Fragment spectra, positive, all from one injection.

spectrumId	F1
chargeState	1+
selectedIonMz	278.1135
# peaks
57.0708|103 = C4H9+
84.0814|314 = C5H10N+
102.0918|67 = C5H12NO+
113.0601|277 = C6H9O2+
148.0505|73 = C7H6N3O+
149.0232|416 = C8H5O3+
149.0347|214 = C7H5N2O2+
233.0923|90 = C12H13N2O3+ loss of CH3NO
261.0869|127 = C13H13N2O4+ loss of NH3
278.1135|999 = precursor
//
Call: Likely formula C13H15N3O4 ([M+H]+, ion C13H16N3O4+). Estimated probability 0.86. Observed at 3.1 min.

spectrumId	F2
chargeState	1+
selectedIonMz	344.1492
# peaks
74.0608|54 = C3H8NO+
89.0603|80
133.0859|51
204.1017|66 = C12H14NO2+
266.1163|40
267.1249|86 = C14H19O5+ loss of C5H3N
268.1328|93 = C17H18NO2+ loss of C2H4O3
326.1376|42 = C19H20NO4+ loss of H2O
327.1462|188
344.1483|999 = precursor
//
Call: Composition C19H22NO5+; not identified further. Class: Morphinans. Estimated probability 1.00. Observed at 4.2 min.

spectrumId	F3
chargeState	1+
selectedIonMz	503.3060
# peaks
73.0656|31
87.0446|116 = C4H7O2+
89.0603|999 = C4H9O2+ from *CCOCCO
90.0641|27
107.0708|44 = C4H11O3+ from *OCCOCCO
131.0708|32 = C6H11O3+
133.0859|463 = C6H13O3+ from *CCOCCOCCO
177.1117|117 = C8H17O4+ from *CCOCCOCCOCCO
//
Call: [M+H]+ of undecaethylene glycol (C22H46O12); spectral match. OCCOCCOCCOCCOCCOCCOCCOCCOCCOCCOCCO. Class: Organooxygen compounds. Observed at 4.3 min.

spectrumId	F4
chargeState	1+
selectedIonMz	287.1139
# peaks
94.0655|101 = C6H8N+
111.0920|820 = C6H11N2+
149.0345|59 = C7H5N2O2+
202.0611|93 = C10H8N3O2+ loss of C4H7NO
220.0716|82 = C10H10N3O3+ loss of C4H5N
241.0016|72
241.1080|418 = C13H13N4O+ loss of CH2O2
242.0921|99 = C13H12N3O2+ loss of CH3NO
269.1029|306 = C14H13N4O2+ loss of H2O
287.1137|999 = precursor
//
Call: Best ion formula, uncertain: C14H15N4O3+. Estimated probability 0.65. Observed at 4.4 min.

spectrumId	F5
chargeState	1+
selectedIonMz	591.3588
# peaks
87.0445|123 = C4H7O2+
89.0603|999 = C4H9O2+
90.0636|36
107.0708|50
131.0706|25 = C6H11O3+
133.0860|547 = C6H13O3+
177.1124|115 = C8H17O4+
//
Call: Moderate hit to HO-PEG13-OH, C(COCCOCCOCCOCCOCCOCCOCCOCCO)OCCOCCOCCOCCO; C26H54O14 as [M+H]+. The formula is firmer than the structure. Observed at 4.5 min.

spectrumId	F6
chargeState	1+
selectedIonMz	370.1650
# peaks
58.0661|98 = C3H8N+
73.0292|69 = C3H5O2+
80.0552|52
89.0603|316
133.0860|156
177.1126|36
211.0755|50 = C14H11O2+
268.1332|57 = C17H18NO2+
328.1544|54 = C19H22NO4+ loss of C2H2O
370.1647|999 = precursor
//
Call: Diacetylmorphine (Heroin), CC(=O)Oc1ccc2c3c1OC1C(OC(C)=O)C=CC4C(C2)N(C)CCC341 or a close isomer (C21H23NO5, [M+H]+). Estimated probability 0.91. Observed at 5.0 min.
Structure candidates for C21H23NO5 [M+H]+, most likely first: Diacetylmorphine (Heroin), CC(=O)Oc1ccc2c3c1OC1C(OC(C)=O)C=CC4C(C2)N(C)CCC341 (0.24); something else (0.76)

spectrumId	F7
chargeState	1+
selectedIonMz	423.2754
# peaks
73.0292|166 = C3H5O2+
80.0553|115
87.0448|132 = C4H7O2+
89.0604|999
102.0682|83
133.0862|643
155.0992|77
177.1122|244
199.1257|90
221.1384|91
//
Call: Ion C24H39O6+; neutral C24H38O6, RDBE 6; structure open. Observed at 5.1 min.

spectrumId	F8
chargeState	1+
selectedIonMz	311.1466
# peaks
69.0708|70 = C5H9+
123.0417|251 = C5H8NaO2+
123.0808|82
179.0677|180 = C8H12NaO3+
181.0834|84 = C8H14NaO3+
193.0839|223 = C9H14NaO3+
237.1102|521 = C11H18NaO4+ loss of C3H6O2
253.1056|76 = C11H18NaO5+ loss of C3H6O
253.1416|107 = C12H22NaO4+ loss of C2H2O2
311.1466|999 = precursor
//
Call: Likely formula C14H24O6 ([M+Na]+, ion C14H24NaO6+). Estimated probability 0.92. Observed at 5.2 min.

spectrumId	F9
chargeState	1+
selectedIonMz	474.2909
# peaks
73.0292|157 = C3H5O2+
80.0552|80
87.0446|326 = C4H7O2+
89.0602|999 = C4H9O2+
102.0679|99
103.0393|806 = C4H7O3+
124.0809|72
133.0858|583 = C6H13O3+
177.1118|220 = C8H17O4+
221.1381|79 = C10H21O5+
//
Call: Likely formula C20H40O11 ([M+NH4]+, ion C20H44NO11+). Estimated probability 0.90. Observed at 5.3 min.

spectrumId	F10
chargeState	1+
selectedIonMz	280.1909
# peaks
57.0708|173 = C4H9+
149.0234|163 = C8H5O3+
149.0597|166 = C9H9O2+
165.0910|140 = C10H13O2+
205.1221|127 = C13H17O2+ loss of C3H9NO
207.1017|999 = C12H15O3+ loss of C4H11N
208.1049|82
221.1533|80 = C14H21O2+ loss of C2H5NO
263.1645|78 = C16H23O3+ loss of NH3
280.1908|249 = precursor
//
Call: Composition C16H26NO3+; not identified further. Estimated probability 1.00. Observed at 5.3 min.

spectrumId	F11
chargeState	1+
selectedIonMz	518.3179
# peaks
73.0293|144 = C3H5O2+
87.0448|389 = C4H7O2+
89.0604|999 = C4H9O2+
102.0680|105
103.0395|849 = C4H7O3+
131.0705|103 = C6H11O3+
133.0861|684 = C6H13O3+
177.1123|294 = C8H17O4+
199.1256|78
221.1383|72 = C10H21O5+
//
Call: Likely formula C22H44O12 ([M+NH4]+, ion C22H48NO12+). Class: Carboxylic acids and derivatives. Estimated probability 0.91. Observed at 5.4 min.
Structure candidates for C22H44O12 [M+NH4]+, most likely first: CCOC(=O)COCCOCCOCCOCCOCCOCCOCCOCCOCCO (in silico) (0.20); COC(=O)CCOCCOCCOCCOCCOCCOCCOCCOCCOCCO (0.03); something else (0.77)

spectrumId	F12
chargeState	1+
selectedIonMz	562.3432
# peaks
80.0552|108
87.0448|388 = C4H7O2+
89.0603|999 = C4H9O2+
102.0678|94
103.0395|945 = C4H7O3+
131.0704|112 = C6H11O3+
133.0861|733 = C6H13O3+
177.1121|255 = C8H17O4+
199.1256|78
221.1383|113 = C10H21O5+
//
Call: Likely formula C24H48O13 ([M+NH4]+, ion C24H52NO13+). Class: Carboxylic acids and derivatives. Estimated probability 0.97. Observed at 5.6 min.
Structure candidates for C24H48O13 [M+NH4]+, most likely first: CCOC(=O)COCCOCCOCCOCCOCCOCCOCCOCCOCCOCCO (in silico) (0.19); COC(=O)CCOCCOCCOCCOCCOCCOCCOCCOCCOCCOCCO (0.03); something else (0.78)

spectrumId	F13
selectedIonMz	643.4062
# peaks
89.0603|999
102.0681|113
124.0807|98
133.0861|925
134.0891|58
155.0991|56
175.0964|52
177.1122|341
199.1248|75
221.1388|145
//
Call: Unassigned. Observed at 5.7 min.

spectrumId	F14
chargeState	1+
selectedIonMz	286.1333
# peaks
97.0653|49 = C6H9O+
101.0600|47 = C5H9O2+
113.0598|29
123.0804|42
158.0494|999
212.0598|189 = C7H10N5OS+ loss of C4H10O
214.1117|55 = C8H16N5S+ loss of C3H4O2
230.0704|622 = C7H12N5O2S+ loss of C4H8
231.0746|28
286.1329|844 = precursor
//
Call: Likely formula C11H19N5O2S ([M+H]+, ion C11H20N5O2S+). Class: Triazines. Estimated probability 0.93. Observed at 7.0 min.
Structure candidates for C11H19N5O2S [M+H]+, most likely first: CSc1nc(NCCC(=O)O)nc(NC(C)(C)C)n1 (in silico) (0.06); CNc1nc(NC(C)(C)C)nc(SCCC(=O)O)n1 (0.06); something else (0.88)

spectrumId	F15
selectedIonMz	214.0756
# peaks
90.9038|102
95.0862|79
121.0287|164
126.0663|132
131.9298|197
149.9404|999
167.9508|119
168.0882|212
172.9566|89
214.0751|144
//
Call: Unassigned. Observed at 7.4 min.

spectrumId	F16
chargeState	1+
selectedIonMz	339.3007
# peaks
81.0706|118 = C6H9+
95.0861|125 = C7H11+
107.0858|73 = C8H11+
109.1015|129 = C8H13+
121.1014|81
123.0809|154
154.1227|91 = C9H16NO+
280.2632|154 = C18H34NO+ loss of C2H5NO
297.2904|222 = C18H37N2O+ loss of C2H2O
339.3005|999 = precursor
//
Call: Best formula C20H38N2O2 as [M+H]+; not identified further. Observed at 8.0 min.

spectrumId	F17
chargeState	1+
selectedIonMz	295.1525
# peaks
95.0862|427 = C7H11+
97.0654|345 = C6H9O+
99.0446|280 = C5H7O2+
109.1016|457 = C8H13+
121.1016|302
123.0420|335 = C5H8NaO2+
123.0809|823
137.0963|403
237.1102|515 = C11H18NaO4+ loss of C3H6O
295.1524|999 = precursor
//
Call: Likely formula C14H24O5 ([M+Na]+, ion C14H24NaO5+). Estimated probability 0.93. Observed at 9.0 min.

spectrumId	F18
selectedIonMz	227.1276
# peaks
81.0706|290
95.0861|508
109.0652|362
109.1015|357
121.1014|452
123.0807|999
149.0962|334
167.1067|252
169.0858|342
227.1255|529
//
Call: Not annotated. Observed at 9.1 min.

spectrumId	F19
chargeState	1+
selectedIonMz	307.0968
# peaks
95.0860|53
109.0652|57 = C7H9O+
109.1018|55
121.0288|999 = C7H5O2+
121.1015|48
122.0320|57
123.0807|94
137.0964|58
213.0547|372 = C13H9O3+ loss of C6H6O
307.0963|626 = precursor
//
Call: Likely formula C19H14O4 ([M+H]+, ion C19H15O4+). Class: Benzene and substituted derivatives. Estimated probability 0.92. Observed at 9.4 min.
Structure candidates for C19H14O4 [M+H]+, most likely first: O=C(c1ccc(O)cc1)c1ccc(O)cc1-c1ccc(O)cc1 (0.11); [4-(4-hydroxyphenoxy)phenyl]-(4-hydroxyphenyl)methanone, O=C(c1ccc(O)cc1)c1ccc(Oc2ccc(O)cc2)cc1 (0.04); O=C(c1ccc(O)cc1)c1ccc(O)c(-c2ccc(O)cc2)c1 (0.03); something else (0.82)

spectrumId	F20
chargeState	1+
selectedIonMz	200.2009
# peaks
57.0708|109 = C4H9+
88.0762|125 = C4H10NO+
95.0860|111 = C7H11+
102.0918|136 = C5H12NO+ loss of C7H14
128.9508|222
146.9612|289
153.9557|112
158.1539|554 = C9H20NO+ loss of C3H6
159.1166|117
200.2008|999 = precursor
//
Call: Likely formula C12H25NO ([M+H]+, ion C12H26NO+). Estimated probability 0.97. Observed at 9.8 min.

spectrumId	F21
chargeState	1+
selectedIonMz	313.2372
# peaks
57.0708|345 = C4H9+
67.0550|203 = C5H7+
69.0707|288 = C5H9+
71.0864|276 = C5H11+
81.0706|314 = C6H9+
83.0862|341 = C6H11+
95.0861|519 = C7H11+
109.1015|999 = C8H13+
121.1013|214
123.1170|405
//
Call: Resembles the [M+H-H2O]+ spectrum of MG 16:1 (m/z 311.2581); the precursor differs by +O -CH2. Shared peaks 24, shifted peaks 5. That gives C18H33O4+. Treat the relationship as a lead only. Observed at 9.9 min.

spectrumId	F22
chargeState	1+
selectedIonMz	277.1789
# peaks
95.0861|161 = C7H11+
107.0858|160 = C8H11+
109.1015|220 = C8H13+
119.0858|110 = C9H11+
121.1016|150
123.0807|302
133.0649|304
137.0958|120
235.1686|109 = C15H23O2+ loss of C2H2O
277.1783|999 = precursor
//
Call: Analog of Nootkatone (C=C(C)C1CCC2=CC(=O)CC(C)C2(C)C1); mass difference +58.0055, +C2H2O2. 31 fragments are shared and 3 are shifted. Likely C17H24O3, observed as [M+H]+. The formula is firmer than the structure. Observed at 10.1 min.

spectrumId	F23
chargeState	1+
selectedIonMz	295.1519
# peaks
57.0707|154 = C4H9+
69.0706|131 = C5H9+
95.0859|186 = C7H11+
107.0858|156 = C8H11+
109.1015|286 = C8H13+
121.1013|146
123.0805|311
133.0647|999 = C9H9O+
137.0959|127
295.1517|218 = precursor
//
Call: Composition C14H24NaO5+; not identified further. This ion alone may not settle the call. Estimated probability 0.90. Observed at 10.1 min.

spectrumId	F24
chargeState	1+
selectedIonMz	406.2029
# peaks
94.0657|120 = C6H8N+
97.0652|59
109.1016|59 = C8H13+
119.0606|138 = C7H7N2+
123.0807|91
195.0917|184 = C13H11N2+
212.1182|999 = C13H14N3+
213.1214|85
313.1451|95 = C20H17N4+ loss of C6H7N
406.2021|327 = precursor
//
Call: Composition C26H24N5+; not identified further. Class: Benzene and substituted derivatives. Estimated probability 0.91. Observed at 10.4 min.

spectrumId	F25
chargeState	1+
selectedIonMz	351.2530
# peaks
69.0707|405 = C5H9+
95.0860|487 = C7H11+
97.0653|334 = C6H9O+
107.0859|312 = C8H11+
109.1016|658 = C8H13+
121.1014|396
123.0807|999
123.1171|360
137.0960|395
293.1361|360
//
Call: Composition C21H35O4+; not identified further. Estimated probability 1.00. Observed at 10.4 min.
Structure candidates, most likely first: CCC1OC(=O)C(C)C(O)C(C)C(O)C(C)CC(C)C(=O)C(C)=CC1C as [M+H-H2O]+ (0.06); CCC1OC(=O)C(C)=CC(C)C(O)C(C)CC(C)C(=O)C(C)=CC1C as [M+H]+ (0.04); something else (0.90)

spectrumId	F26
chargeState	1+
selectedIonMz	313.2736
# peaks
57.0708|722 = C4H9+
69.0707|333 = C5H9+
71.0864|448 = C5H11+
81.0706|323 = C6H9+
83.0862|340 = C6H11+
85.1019|253 = C6H13+
95.0861|501 = C7H11+
109.1016|619 = C8H13+
121.1013|256
313.2734|999 = precursor
//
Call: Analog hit: FA 18:1 | [M+H]+ | delta +30.0106 | +CH2O. 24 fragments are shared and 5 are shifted. So [M+H]+ of C19H36O3. The formula is firmer than the structure. Observed at 10.4 min.

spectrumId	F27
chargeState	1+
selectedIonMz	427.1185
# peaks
95.0861|62
109.1016|63
121.0288|999 = C7H5O2+
122.0319|55
123.0808|68
333.0758|390 = C20H13O5+ loss of C6H6O
334.0793|56
409.1073|279 = C26H17O5+ loss of H2O
410.1102|53
427.1179|562 = precursor
//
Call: Likely formula C26H18O6 ([M+H]+, ion C26H19O6+). Estimated probability 0.92. Observed at 10.5 min.

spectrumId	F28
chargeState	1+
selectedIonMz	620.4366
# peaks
57.0708|509 = C4H9+
87.0448|167 = C4H7O2+
89.0604|999 = C4H9O2+
121.0650|248 = C8H9O+
133.0860|680 = C6H13O3+
165.0911|160 = C10H13O2+
177.1124|223 = C8H17O4+
233.1899|305 = C16H25O+
277.2162|409 = C18H29O2+
603.4109|186 = C32H59O10+ loss of NH3
//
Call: Level 3: related to the [M+NH4]+ ion of Nonoxynol-9, CCCCCCCCCc1ccc(OCCOCCOCCOCCOCCOCCOCCOCCOCCO)cc1, with -CH2 (-14.0157 Da). (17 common, 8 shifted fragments) Ion C32H62NO10+, neutral C32H58O10. Most simply one CH2 fewer (demethylated form or lower homolog), position undetermined. Treat the relationship as a lead only. Observed at 10.6 min.

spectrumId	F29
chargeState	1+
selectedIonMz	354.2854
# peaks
57.0709|45 = C4H9+
59.0502|250 = C3H7O+
69.0708|31
83.0863|37
87.0448|126 = C4H7O2+
101.0967|46 = C6H13O+
103.0760|999 = C5H11O2+
104.0792|36
119.0707|52 = C5H11O3+
163.1333|37
//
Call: Likely formula C17H36O6 ([M+NH4]+, ion C17H40NO6+). Class: Organooxygen compounds. Estimated probability 0.94. Observed at 10.7 min.
Structure candidates for C17H36O6 [M+NH4]+, most likely first: CCCCOCCOCCOCOCCOCCOCCCC (0.24); something else (0.76)

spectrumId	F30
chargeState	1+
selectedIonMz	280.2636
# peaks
69.0707|763 = C5H9+
81.0706|787 = C6H9+
83.0863|602 = C6H11+
95.0861|944 = C7H11+
107.0860|522 = C8H11+
109.1016|999 = C8H13+
121.1015|537
123.0807|551
123.1171|522
263.2372|451 = C18H31O+ loss of NH3
//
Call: Composition C18H34NO+; not identified further. Class: Fatty Acyls. Estimated probability 1.00. Observed at 10.8 min.

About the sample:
Method: laboratory 12
Run type: blank
Data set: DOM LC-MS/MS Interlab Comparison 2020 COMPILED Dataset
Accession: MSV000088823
